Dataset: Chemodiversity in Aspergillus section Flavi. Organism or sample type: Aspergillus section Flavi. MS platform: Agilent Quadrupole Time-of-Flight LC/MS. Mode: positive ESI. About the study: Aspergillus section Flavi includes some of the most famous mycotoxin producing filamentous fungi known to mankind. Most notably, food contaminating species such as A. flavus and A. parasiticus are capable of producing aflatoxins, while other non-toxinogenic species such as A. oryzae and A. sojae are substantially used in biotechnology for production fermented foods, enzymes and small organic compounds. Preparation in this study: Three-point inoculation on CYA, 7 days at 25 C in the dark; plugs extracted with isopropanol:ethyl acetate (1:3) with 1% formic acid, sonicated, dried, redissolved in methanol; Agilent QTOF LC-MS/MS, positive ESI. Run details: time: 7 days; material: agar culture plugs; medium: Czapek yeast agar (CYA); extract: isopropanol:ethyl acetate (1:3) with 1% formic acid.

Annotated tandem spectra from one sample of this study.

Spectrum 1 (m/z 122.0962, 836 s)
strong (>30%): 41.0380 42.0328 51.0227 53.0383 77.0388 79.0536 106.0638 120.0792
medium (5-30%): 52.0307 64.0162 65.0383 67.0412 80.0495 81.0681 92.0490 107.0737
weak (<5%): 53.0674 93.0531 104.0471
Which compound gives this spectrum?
Composition C8H12N+; not identified further. Likely class: Pyridines and derivatives. Confidence 1.00.
Annotated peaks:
- m/z 41.0380 C3H5+ (loss of C5H7N)
- m/z 42.0328 C2H4N+ (loss of C6H8)
- m/z 51.0227 C4H3+ (loss of C4H9N)
- m/z 53.0383 C4H5+ (loss of C4H7N)
- m/z 65.0383 C5H5+ (loss of C3H7N)
- m/z 77.0388 C6H5+ (loss of C2H7N)
- m/z 79.0536 C6H7+ (loss of C2H5N)
- m/z 80.0495 C5H6N+ (loss of C3H6)
- m/z 92.0490 C6H6N+ (loss of C2H6)

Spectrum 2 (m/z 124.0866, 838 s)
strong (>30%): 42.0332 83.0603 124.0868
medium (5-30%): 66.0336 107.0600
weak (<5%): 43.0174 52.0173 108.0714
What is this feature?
Composition C6H10N3+; not identified further. Confidence 1.00.
Annotated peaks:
- m/z 42.0332 C2H4N+ (loss of C4H6N2)
- m/z 66.0336 C4H4N+ (loss of C2H6N2)
- m/z 83.0603 C4H7N2+ (loss of C2H3N)
- m/z 107.0600 C6H7N2+ (loss of NH3)
- m/z 124.0868 C6H10N3+ (precursor)

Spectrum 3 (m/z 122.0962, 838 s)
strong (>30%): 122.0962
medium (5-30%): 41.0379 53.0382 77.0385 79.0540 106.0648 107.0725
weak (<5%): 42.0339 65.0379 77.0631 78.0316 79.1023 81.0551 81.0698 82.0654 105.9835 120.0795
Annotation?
Likely formula C8H11N ([M+H]+, ion C8H12N+). Likely class: Pyridines and derivatives. Confidence 0.98.
Ranked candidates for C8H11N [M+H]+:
- 2,4,6-Trimethylpyridine, Cc1cc(C)nc(C)c1 48%
- 2,3,6-trimethylpyridine, Cc1ccc(C)c(C)n1 6%
- not listed 46%
Annotated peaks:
- m/z 41.0379 C3H5+ (loss of C5H7N)
- m/z 53.0382 C4H5+ (loss of C4H7N)
- m/z 65.0379 C5H5+ (loss of C3H7N)
- m/z 77.0385 C6H5+ (loss of C2H7N)
- m/z 79.0540 C6H7+ (loss of C2H5N)
- m/z 81.0698 C6H9+ (loss of C2H3N)
- m/z 82.0654 C5H8N+ (loss of C3H4)
- m/z 106.0648 C7H8N+ (loss of CH4)
- m/z 107.0725 C7H9N+•
- m/z 122.0962 C8H12N+ (precursor)

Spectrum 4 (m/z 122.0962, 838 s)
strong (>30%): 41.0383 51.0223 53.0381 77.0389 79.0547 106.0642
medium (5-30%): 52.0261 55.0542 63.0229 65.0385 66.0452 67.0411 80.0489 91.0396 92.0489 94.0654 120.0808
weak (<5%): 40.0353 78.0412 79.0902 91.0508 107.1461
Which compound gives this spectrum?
Likely formula C8H11N ([M+H]+, ion C8H12N+). Confidence 0.98.
Ranked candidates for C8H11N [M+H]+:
- 2,4,6-Trimethylpyridine, Cc1cc(C)nc(C)c1 28%
- 2,3,6-trimethylpyridine, Cc1ccc(C)c(C)n1 6%
- 2,3,5-Trimethylpyridine, Cc1cnc(C)c(C)c1 4%
- not listed 62%
Annotated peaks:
- m/z 41.0383 C3H5+ (loss of C5H7N)
- m/z 51.0223 C4H3+ (loss of C4H9N)
- m/z 53.0381 C4H5+ (loss of C4H7N)
- m/z 55.0542 C4H7+ (loss of C4H5N)
- m/z 63.0229 C5H3+ (loss of C3H9N)
- m/z 65.0385 C5H5+ (loss of C3H7N)
- m/z 77.0389 C6H5+ (loss of C2H7N)
- m/z 79.0547 C6H7+ (loss of C2H5N)
- m/z 80.0489 C5H6N+ (loss of C3H6)
- m/z 92.0489 C6H6N+ (loss of C2H6)
- m/z 94.0654 C6H8N+ (loss of C2H4)
- m/z 106.0642 C7H8N+ (loss of CH4)

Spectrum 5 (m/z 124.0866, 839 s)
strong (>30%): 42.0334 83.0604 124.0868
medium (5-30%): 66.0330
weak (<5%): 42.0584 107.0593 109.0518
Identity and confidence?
Composition C6H10N3+; not identified further. Confidence 0.98.
Annotated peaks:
- m/z 42.0334 C2H4N+ (loss of C4H6N2)
- m/z 66.0330 C4H4N+ (loss of C2H6N2)
- m/z 83.0604 C4H7N2+ (loss of C2H3N)
- m/z 107.0593 C6H7N2+ (loss of NH3)
- m/z 124.0868 C6H10N3+ (precursor)

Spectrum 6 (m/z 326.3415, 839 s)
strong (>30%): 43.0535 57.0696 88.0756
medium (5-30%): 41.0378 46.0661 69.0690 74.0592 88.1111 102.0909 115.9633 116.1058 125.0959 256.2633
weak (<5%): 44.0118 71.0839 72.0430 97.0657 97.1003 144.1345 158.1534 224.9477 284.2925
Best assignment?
Likely formula C21H43NO ([M+H]+, ion C21H44NO+). Confidence 0.97.
Annotated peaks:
- m/z 41.0378 C3H5+
- m/z 43.0535 C3H7+
- m/z 57.0696 C4H9+
- m/z 69.0690 C5H9+
- m/z 74.0592 C3H8NO+
- m/z 88.0756 C4H10NO+
- m/z 88.1111 C5H14N+
- m/z 97.1003 C7H13+
- m/z 102.0909 C5H12NO+
- m/z 116.1058 C6H14NO+
- m/z 125.0959 C8H13O+
- m/z 256.2633 C16H34NO+ (loss of C5H10)

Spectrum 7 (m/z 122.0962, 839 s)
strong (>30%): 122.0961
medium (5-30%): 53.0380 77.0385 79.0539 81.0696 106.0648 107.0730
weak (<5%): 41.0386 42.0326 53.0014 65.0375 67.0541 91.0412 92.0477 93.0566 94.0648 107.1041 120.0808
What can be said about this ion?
Likely formula C8H11N ([M+H]+, ion C8H12N+). Likely class: Pyridines and derivatives. Confidence 0.97.
Ranked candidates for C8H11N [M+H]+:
- 2,4,6-Trimethylpyridine, Cc1cc(C)nc(C)c1 48%
- 2,3,6-trimethylpyridine, Cc1ccc(C)c(C)n1 6%
- not listed 46%
Annotated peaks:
- m/z 53.0380 C4H5+ (loss of C4H7N)
- m/z 65.0375 C5H5+ (loss of C3H7N)
- m/z 67.0541 C5H7+ (loss of C3H5N)
- m/z 77.0385 C6H5+ (loss of C2H7N)
- m/z 79.0539 C6H7+ (loss of C2H5N)
- m/z 81.0696 C6H9+ (loss of C2H3N)
- m/z 94.0648 C6H8N+ (loss of C2H4)
- m/z 106.0648 C7H8N+ (loss of CH4)
- m/z 107.0730 C7H9N+•
- m/z 122.0961 C8H12N+ (precursor)

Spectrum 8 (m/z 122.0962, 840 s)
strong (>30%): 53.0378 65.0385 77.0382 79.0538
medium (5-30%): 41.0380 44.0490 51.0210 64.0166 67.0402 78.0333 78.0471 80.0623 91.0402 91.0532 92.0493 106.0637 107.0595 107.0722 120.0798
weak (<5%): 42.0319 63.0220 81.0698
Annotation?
Likely formula C8H11N ([M+H]+, ion C8H12N+). Confidence 0.96.
Ranked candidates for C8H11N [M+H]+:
- 2,4,6-Trimethylpyridine, Cc1cc(C)nc(C)c1 28%
- 2,3,6-trimethylpyridine, Cc1ccc(C)c(C)n1 6%
- 2,3,5-Trimethylpyridine, Cc1cnc(C)c(C)c1 4%
- not listed 62%
Annotated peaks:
- m/z 41.0380 C3H5+ (loss of C5H7N)
- m/z 44.0490 C2H6N+ (loss of C6H6)
- m/z 53.0378 C4H5+ (loss of C4H7N)
- m/z 65.0385 C5H5+ (loss of C3H7N)
- m/z 77.0382 C6H5+ (loss of C2H7N)
- m/z 78.0333 C5H4N+ (loss of C3H8)
- m/z 78.0471 C6H6+•
- m/z 79.0538 C6H7+ (loss of C2H5N)
- m/z 91.0532 C7H7+ (loss of CH5N)
- m/z 92.0493 C6H6N+ (loss of C2H6)
- m/z 107.0722 C7H9N+•

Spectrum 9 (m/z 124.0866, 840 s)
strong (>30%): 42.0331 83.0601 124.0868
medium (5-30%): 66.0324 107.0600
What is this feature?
Composition C6H10N3+; not identified further. Confidence 1.00.
Annotated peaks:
- m/z 42.0331 C2H4N+ (loss of C4H6N2)
- m/z 83.0601 C4H7N2+ (loss of C2H3N)
- m/z 107.0600 C6H7N2+ (loss of NH3)
- m/z 124.0868 C6H10N3+ (precursor)

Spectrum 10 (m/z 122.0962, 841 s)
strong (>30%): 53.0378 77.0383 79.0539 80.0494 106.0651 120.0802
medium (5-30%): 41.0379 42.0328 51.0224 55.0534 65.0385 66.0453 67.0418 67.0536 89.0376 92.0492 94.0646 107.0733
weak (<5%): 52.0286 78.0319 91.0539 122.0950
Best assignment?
Composition C8H12N+; not identified further. Likely class: Pyridines and derivatives. Confidence 1.00.
Annotated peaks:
- m/z 41.0379 C3H5+ (loss of C5H7N)
- m/z 42.0328 C2H4N+ (loss of C6H8)
- m/z 51.0224 C4H3+ (loss of C4H9N)
- m/z 53.0378 C4H5+ (loss of C4H7N)
- m/z 55.0534 C4H7+ (loss of C4H5N)
- m/z 65.0385 C5H5+ (loss of C3H7N)
- m/z 67.0536 C5H7+ (loss of C3H5N)
- m/z 77.0383 C6H5+ (loss of C2H7N)
- m/z 79.0539 C6H7+ (loss of C2H5N)
- m/z 80.0494 C5H6N+ (loss of C3H6)
- m/z 92.0492 C6H6N+ (loss of C2H6)
- m/z 94.0646 C6H8N+ (loss of C2H4)
- m/z 106.0651 C7H8N+ (loss of CH4)
- m/z 122.0950 C8H12N+ (precursor)

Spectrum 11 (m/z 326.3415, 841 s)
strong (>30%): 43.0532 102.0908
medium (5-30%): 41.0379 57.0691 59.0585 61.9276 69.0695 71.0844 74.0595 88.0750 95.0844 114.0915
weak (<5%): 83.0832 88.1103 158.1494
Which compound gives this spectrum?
Likely formula C21H43NO ([M+H]+, ion C21H44NO+). Confidence 0.97.
Annotated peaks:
- m/z 41.0379 C3H5+
- m/z 43.0532 C3H7+
- m/z 57.0691 C4H9+
- m/z 69.0695 C5H9+
- m/z 71.0844 C5H11+
- m/z 74.0595 C3H8NO+
- m/z 88.0750 C4H10NO+
- m/z 95.0844 C7H11+
- m/z 102.0908 C5H12NO+
- m/z 114.0915 C6H12NO+

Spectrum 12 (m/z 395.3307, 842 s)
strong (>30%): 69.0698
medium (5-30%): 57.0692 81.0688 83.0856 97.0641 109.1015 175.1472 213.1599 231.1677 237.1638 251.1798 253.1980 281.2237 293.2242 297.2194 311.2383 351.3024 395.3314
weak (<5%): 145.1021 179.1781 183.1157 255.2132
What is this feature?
Composition C28H43O+; not identified further. Likely class: Steroids and steroid derivatives. Confidence 1.00.
Annotated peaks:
- m/z 57.0692 C4H9+
- m/z 69.0698 C5H9+
- m/z 81.0688 C6H9+
- m/z 83.0856 C6H11+
- m/z 97.0641 C6H9O+
- m/z 109.1015 C8H13+
- m/z 175.1472 C13H19+
- m/z 179.1781 C13H23+
- m/z 183.1157 C14H15+
- m/z 237.1638 C18H21+
- m/z 251.1798 C19H23+
- m/z 293.2242 C22H29+
- m/z 297.2194 C21H29O+ (loss of C7H14)
- m/z 351.3024 C26H39+ (loss of C2H4O)
- m/z 395.3314 C28H43O+ (precursor)

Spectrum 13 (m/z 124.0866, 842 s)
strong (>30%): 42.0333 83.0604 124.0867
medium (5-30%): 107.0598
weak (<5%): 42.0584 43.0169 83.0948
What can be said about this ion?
Composition C6H10N3+; not identified further. Confidence 1.00.
Annotated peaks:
- m/z 42.0333 C2H4N+ (loss of C4H6N2)
- m/z 83.0604 C4H7N2+ (loss of C2H3N)
- m/z 107.0598 C6H7N2+ (loss of NH3)
- m/z 124.0867 C6H10N3+ (precursor)

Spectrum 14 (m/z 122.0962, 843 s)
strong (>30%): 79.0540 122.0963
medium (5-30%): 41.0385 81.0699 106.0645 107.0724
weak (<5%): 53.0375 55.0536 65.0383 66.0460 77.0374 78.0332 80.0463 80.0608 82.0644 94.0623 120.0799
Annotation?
Likely formula C8H11N ([M+H]+, ion C8H12N+). Confidence 0.97.
Ranked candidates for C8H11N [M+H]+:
- 2,4,6-Trimethylpyridine, Cc1cc(C)nc(C)c1 48%
- 2,3,6-trimethylpyridine, Cc1ccc(C)c(C)n1 6%
- not listed 46%
Annotated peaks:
- m/z 41.0385 C3H5+ (loss of C5H7N)
- m/z 65.0383 C5H5+ (loss of C3H7N)
- m/z 79.0540 C6H7+ (loss of C2H5N)
- m/z 81.0699 C6H9+ (loss of C2H3N)
- m/z 106.0645 C7H8N+ (loss of CH4)
- m/z 107.0724 C7H9N+•
- m/z 122.0963 C8H12N+ (precursor)

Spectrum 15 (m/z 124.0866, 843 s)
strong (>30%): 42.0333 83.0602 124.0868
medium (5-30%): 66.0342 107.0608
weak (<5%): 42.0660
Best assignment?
Composition C6H10N3+; not identified further. Confidence 0.98.
Annotated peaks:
- m/z 42.0333 C2H4N+ (loss of C4H6N2)
- m/z 66.0342 C4H4N+ (loss of C2H6N2)
- m/z 83.0602 C4H7N2+ (loss of C2H3N)
- m/z 107.0608 C6H7N2+ (loss of NH3)
- m/z 124.0868 C6H10N3+ (precursor)

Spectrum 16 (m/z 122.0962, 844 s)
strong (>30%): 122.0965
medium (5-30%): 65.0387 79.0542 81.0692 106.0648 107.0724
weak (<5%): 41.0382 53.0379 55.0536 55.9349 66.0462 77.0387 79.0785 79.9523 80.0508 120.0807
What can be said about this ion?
Composition C8H12N+; not identified further. Confidence 1.00.
Annotated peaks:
- m/z 41.0382 C3H5+ (loss of C5H7N)
- m/z 53.0379 C4H5+ (loss of C4H7N)
- m/z 55.0536 C4H7+ (loss of C4H5N)
- m/z 65.0387 C5H5+ (loss of C3H7N)
- m/z 77.0387 C6H5+ (loss of C2H7N)
- m/z 79.0542 C6H7+ (loss of C2H5N)
- m/z 81.0692 C6H9+ (loss of C2H3N)
- m/z 106.0648 C7H8N+ (loss of CH4)
- m/z 107.0724 C7H9N+•
- m/z 122.0965 C8H12N+ (precursor)

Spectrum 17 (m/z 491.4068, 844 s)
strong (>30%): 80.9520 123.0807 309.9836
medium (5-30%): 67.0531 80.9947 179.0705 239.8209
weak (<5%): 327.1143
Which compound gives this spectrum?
No confident match or formula.

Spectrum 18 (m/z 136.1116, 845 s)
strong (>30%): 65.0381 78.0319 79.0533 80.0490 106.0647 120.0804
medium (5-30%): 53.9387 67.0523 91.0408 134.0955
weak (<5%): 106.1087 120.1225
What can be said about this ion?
Composition C9H14N+; not identified further. Likely class: Pyridines and derivatives. Confidence 1.00.
Annotated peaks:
- m/z 65.0381 C5H5+ (loss of C4H9N)
- m/z 79.0533 C6H7+ (loss of C3H7N)
- m/z 80.0490 C5H6N+ (loss of C4H8)
- m/z 106.0647 C7H8N+ (loss of C2H6)
- m/z 120.0804 C8H10N+ (loss of CH4)

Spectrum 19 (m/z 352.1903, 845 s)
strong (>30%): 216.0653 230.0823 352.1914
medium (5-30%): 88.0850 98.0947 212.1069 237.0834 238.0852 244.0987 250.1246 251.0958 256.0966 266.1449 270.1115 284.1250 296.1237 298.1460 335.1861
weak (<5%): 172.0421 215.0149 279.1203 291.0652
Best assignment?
Composition C22H26NO3+; not identified further. Confidence 0.97.
Annotated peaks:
- m/z 212.1069 C14H14NO+
- m/z 216.0653 C12H10NO3+
- m/z 238.0852 C15H12NO2+
- m/z 256.0966 C15H14NO3+ (loss of C7H12)
- m/z 270.1115 C16H16NO3+ (loss of C6H10)
- m/z 335.1861 C22H25NO2+•
- m/z 352.1914 C22H26NO3+ (precursor)

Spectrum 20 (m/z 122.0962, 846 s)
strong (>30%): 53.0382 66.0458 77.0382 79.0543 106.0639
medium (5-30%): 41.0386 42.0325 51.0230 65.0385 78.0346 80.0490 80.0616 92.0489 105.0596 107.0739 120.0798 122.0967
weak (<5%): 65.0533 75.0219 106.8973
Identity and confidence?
Likely formula C8H11N ([M+H]+, ion C8H12N+). Confidence 1.00.
Ranked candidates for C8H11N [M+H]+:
- 2,4,6-Trimethylpyridine, Cc1cc(C)nc(C)c1 28%
- 2,3,6-trimethylpyridine, Cc1ccc(C)c(C)n1 6%
- 2,3,5-Trimethylpyridine, Cc1cnc(C)c(C)c1 4%
- not listed 62%
Annotated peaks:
- m/z 41.0386 C3H5+ (loss of C5H7N)
- m/z 51.0230 C4H3+ (loss of C4H9N)
- m/z 53.0382 C4H5+ (loss of C4H7N)
- m/z 65.0385 C5H5+ (loss of C3H7N)
- m/z 77.0382 C6H5+ (loss of C2H7N)
- m/z 79.0543 C6H7+ (loss of C2H5N)
- m/z 80.0490 C5H6N+ (loss of C3H6)
- m/z 92.0489 C6H6N+ (loss of C2H6)
- m/z 106.0639 C7H8N+ (loss of CH4)
- m/z 122.0967 C8H12N+ (precursor)
